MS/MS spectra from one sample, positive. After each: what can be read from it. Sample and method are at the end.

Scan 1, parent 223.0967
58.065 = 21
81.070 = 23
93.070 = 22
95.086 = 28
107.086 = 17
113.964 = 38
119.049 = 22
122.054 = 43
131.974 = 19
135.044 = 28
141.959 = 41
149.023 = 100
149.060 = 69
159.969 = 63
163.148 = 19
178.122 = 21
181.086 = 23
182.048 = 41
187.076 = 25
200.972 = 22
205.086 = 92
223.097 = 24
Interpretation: Likely formula C12H14O4 ([M+H]+, ion C12H15O4+). (p = 0.94). RT 0.5 min.
Peaks:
- 81.070: C6H9+
- 93.070: C7H9+
- 95.086: C7H11+
- 107.086: C8H11+
- 119.049: C8H7O+
- 135.044: C8H7O2+
- 149.023: C8H5O3+
- 149.060: C9H9O2+
- 181.086: C10H13O3+
- 187.076: C12H11O2+
- 205.086: C12H13O3+
- 223.097: C12H15O4+ (precursor)

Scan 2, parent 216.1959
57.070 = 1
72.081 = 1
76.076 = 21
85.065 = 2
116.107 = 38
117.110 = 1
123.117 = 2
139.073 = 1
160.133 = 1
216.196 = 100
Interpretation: Level 3: related to the [M+H]+ ion of 4-Hydroxy-1-(2-hydroxyethyl)-2,2,6,6-tetramethylpiperidine, CC1(C)CC(O)CC(C)(C)N1CCO, with +CH2 (+14.0157 Da). So [M+H]+ of C12H25NO2. The formula is firmer than the structure. RT 0.4 min.
Peaks:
- 57.070: C4H9+
- 72.081: C4H10N+
- 76.076: C3H10NO+
- 85.065: C5H9O+
- 116.107: C6H14NO+
- 123.117: C9H15+
- 216.196: C12H26NO2+ (precursor)

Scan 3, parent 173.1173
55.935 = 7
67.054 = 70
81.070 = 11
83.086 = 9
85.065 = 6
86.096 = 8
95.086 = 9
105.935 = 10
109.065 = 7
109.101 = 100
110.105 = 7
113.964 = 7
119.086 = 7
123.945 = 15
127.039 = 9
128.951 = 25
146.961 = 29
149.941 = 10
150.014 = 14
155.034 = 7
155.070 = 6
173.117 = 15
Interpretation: Likely formula C9H16O3 ([M+H]+, ion C9H17O3+). (p = 0.98). RT 0.5 min.
Peaks:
- 67.054: C5H7+
- 81.070: C6H9+
- 83.086: C6H11+
- 85.065: C5H9O+
- 95.086: C7H11+
- 109.065: C7H9O+
- 109.101: C8H13+
- 119.086: C9H11+
- 173.117: C9H17O3+ (precursor)

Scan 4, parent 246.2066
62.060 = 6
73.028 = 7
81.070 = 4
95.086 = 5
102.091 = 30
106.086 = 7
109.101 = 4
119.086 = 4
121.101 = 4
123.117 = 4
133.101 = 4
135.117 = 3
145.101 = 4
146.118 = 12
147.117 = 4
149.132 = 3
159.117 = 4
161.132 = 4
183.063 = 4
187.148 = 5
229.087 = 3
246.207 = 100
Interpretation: The ion is C13H28NO3+. (p = 0.94). RT 0.4 min.
Peaks:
- 62.060: C2H8NO+
- 73.028: C3H5O2+
- 81.070: C6H9+
- 95.086: C7H11+
- 102.091: C5H12NO+
- 106.086: C4H12NO2+
- 109.101: C8H13+
- 119.086: C9H11+
- 121.101: C9H13+
- 123.117: C9H15+
- 133.101: C10H13+
- 135.117: C10H15+
- 146.118: C7H16NO2+
- 147.117: C11H15+
- 149.132: C11H17+
- 161.132: C12H17+
- 246.207: C13H28NO3+ (precursor)

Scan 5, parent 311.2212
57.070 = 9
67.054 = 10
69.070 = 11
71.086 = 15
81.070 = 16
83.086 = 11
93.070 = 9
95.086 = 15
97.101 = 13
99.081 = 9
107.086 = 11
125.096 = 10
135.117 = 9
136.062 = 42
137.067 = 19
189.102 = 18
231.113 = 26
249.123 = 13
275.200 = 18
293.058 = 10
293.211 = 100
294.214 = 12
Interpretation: The ion is C18H31O4+. (p = 0.94). RT 0.5 min.
Peaks:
- 57.070: C4H9+
- 67.054: C5H7+
- 69.070: C5H9+
- 71.086: C5H11+
- 81.070: C6H9+
- 83.086: C6H11+
- 93.070: C7H9+
- 95.086: C7H11+
- 97.101: C7H13+
- 99.081: C6H11O+
- 107.086: C8H11+
- 125.096: C8H13O+
- 135.117: C10H15+
- 275.200: C18H27O2+
- 293.211: C18H29O3+

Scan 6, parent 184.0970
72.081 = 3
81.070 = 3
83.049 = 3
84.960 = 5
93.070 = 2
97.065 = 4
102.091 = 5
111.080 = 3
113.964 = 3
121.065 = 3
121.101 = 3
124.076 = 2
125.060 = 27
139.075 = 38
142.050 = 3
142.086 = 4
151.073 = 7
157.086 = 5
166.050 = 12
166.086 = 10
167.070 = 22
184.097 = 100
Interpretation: The ion is C9H14NO3+. (p = 0.91). RT 0.4 min.
Peaks:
- 72.081: C4H10N+
- 81.070: C6H9+
- 83.049: C5H7O+
- 93.070: C7H9+
- 97.065: C6H9O+
- 102.091: C5H12NO+
- 111.080: C7H11O+
- 121.065: C8H9O+
- 124.076: C7H10NO+
- 125.060: C7H9O2+
- 139.075: C8H11O2+
- 142.050: C6H8NO3+
- 142.086: C7H12NO2+
- 157.086: C8H13O3+
- 166.086: C9H12NO2+
- 167.070: C9H11O3+
- 184.097: C9H14NO3+ (precursor)

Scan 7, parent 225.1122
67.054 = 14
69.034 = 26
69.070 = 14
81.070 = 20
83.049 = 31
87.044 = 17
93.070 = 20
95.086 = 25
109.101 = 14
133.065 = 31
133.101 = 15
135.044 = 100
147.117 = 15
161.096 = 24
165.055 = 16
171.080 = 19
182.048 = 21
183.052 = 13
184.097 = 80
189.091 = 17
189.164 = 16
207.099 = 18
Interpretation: Likely formula C12H16O4 ([M+H]+, ion C12H17O4+). (p = 0.91). RT 0.4 min.
Peaks:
- 67.054: C5H7+
- 69.034: C4H5O+
- 69.070: C5H9+
- 81.070: C6H9+
- 83.049: C5H7O+
- 87.044: C4H7O2+
- 93.070: C7H9+
- 95.086: C7H11+
- 109.101: C8H13+
- 133.065: C9H9O+
- 133.101: C10H13+
- 135.044: C8H7O2+
- 147.117: C11H15+
- 161.096: C11H13O+
- 165.055: C9H9O3+
- 171.080: C12H11O+
- 189.091: C12H13O2+

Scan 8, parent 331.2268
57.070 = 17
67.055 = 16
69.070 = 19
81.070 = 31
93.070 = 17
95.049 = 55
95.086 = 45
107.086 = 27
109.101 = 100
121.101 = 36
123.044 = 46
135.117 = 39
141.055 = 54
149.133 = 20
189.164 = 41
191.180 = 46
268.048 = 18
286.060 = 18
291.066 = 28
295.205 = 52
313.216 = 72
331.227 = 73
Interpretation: The ion is C21H31O3+. Class: Prenol lipids. (p = 1.00). RT 0.5 min.
Peaks:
- 57.070: C4H9+
- 67.055: C5H7+
- 69.070: C5H9+
- 81.070: C6H9+
- 93.070: C7H9+
- 95.049: C6H7O+
- 95.086: C7H11+
- 107.086: C8H11+
- 109.101: C8H13+
- 121.101: C9H13+
- 123.044: C7H7O2+
- 135.117: C10H15+
- 141.055: C7H9O3+
- 149.133: C11H17+
- 189.164: C14H21+
- 191.180: C14H23+
- 295.205: C21H27O+
- 313.216: C21H29O2+
- 331.227: C21H31O3+ (precursor)

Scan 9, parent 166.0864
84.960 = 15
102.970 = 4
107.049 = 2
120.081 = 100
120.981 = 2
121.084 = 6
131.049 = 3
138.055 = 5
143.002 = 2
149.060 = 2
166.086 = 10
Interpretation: The ion is C9H12NO2+. (p = 1.00). RT 0.5 min.
Peaks:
- 120.081: C8H10N+
- 138.055: C7H8NO2+
- 166.086: C9H12NO2+ (precursor)

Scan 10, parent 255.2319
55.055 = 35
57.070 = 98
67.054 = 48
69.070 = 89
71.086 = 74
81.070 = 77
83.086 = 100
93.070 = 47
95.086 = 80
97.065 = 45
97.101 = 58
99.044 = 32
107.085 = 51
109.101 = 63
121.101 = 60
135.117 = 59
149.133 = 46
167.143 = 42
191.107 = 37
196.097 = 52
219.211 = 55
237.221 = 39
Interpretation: The ion is C16H31O2+. Class: Fatty Acyls. (p = 1.00). RT 0.5 min.
Peaks:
- 55.055: C4H7+
- 57.070: C4H9+
- 67.054: C5H7+
- 69.070: C5H9+
- 71.086: C5H11+
- 81.070: C6H9+
- 83.086: C6H11+
- 93.070: C7H9+
- 95.086: C7H11+
- 97.065: C6H9O+
- 97.101: C7H13+
- 99.044: C5H7O2+
- 107.085: C8H11+
- 109.101: C8H13+
- 121.101: C9H13+
- 135.117: C10H15+
- 167.143: C11H19O+
- 219.211: C16H27+
- 237.221: C16H29O+

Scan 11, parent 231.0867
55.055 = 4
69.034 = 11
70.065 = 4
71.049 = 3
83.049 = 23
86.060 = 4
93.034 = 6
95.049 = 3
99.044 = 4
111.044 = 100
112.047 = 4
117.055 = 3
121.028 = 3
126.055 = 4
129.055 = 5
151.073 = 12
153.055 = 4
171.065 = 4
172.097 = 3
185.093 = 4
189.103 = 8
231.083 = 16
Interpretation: Likely formula C10H14O6 ([M+H]+, ion C10H15O6+). (p = 0.73). RT 0.5 min.
Peaks:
- 69.034: C4H5O+
- 83.049: C5H7O+
- 93.034: C6H5O+
- 111.044: C6H7O2+
- 129.055: C6H9O3+
- 153.055: C8H9O3+
- 171.065: C8H11O4+
Structure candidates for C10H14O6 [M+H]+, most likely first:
- 26% CC(=O)OC1COC2C(OC(C)=O)COC12
- 7% CC(=O)OCC1OC(O)C=CC1OC(C)=O
- 7% CC(=O)OC1CC2OCC(O2)C1OC(C)=O
- 6% CC(=O)OC1CC(OC(C)=O)C2OCC1O2
- 3% CC(=O)OC1COC2COC1C2OC(C)=O
- 51% not listed

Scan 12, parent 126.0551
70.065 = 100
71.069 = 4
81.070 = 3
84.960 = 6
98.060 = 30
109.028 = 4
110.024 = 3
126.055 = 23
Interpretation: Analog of 4-Methylcatechol (Cc1ccc(O)c(O)c1); mass difference +0.9952, +N -CH. That gives C6H7NO2 ([M+H]+). Treat the relationship as a lead only. RT 0.5 min.
Peaks:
- 70.065: C4H8N+
- 98.060: C5H8NO+
- 126.055: C6H8NO2+ (precursor)

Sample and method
Sample origin: Alternaria
Mass spectrometer: Q Exactive
Study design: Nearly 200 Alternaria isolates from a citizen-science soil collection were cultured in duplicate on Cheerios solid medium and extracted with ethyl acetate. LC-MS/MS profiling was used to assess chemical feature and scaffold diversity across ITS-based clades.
Material: fungal culture extract
Time: 3 weeks
Method: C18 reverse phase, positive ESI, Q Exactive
Extract: ethyl acetate
Dataset: Chemical and Genetic Fungal Diversity
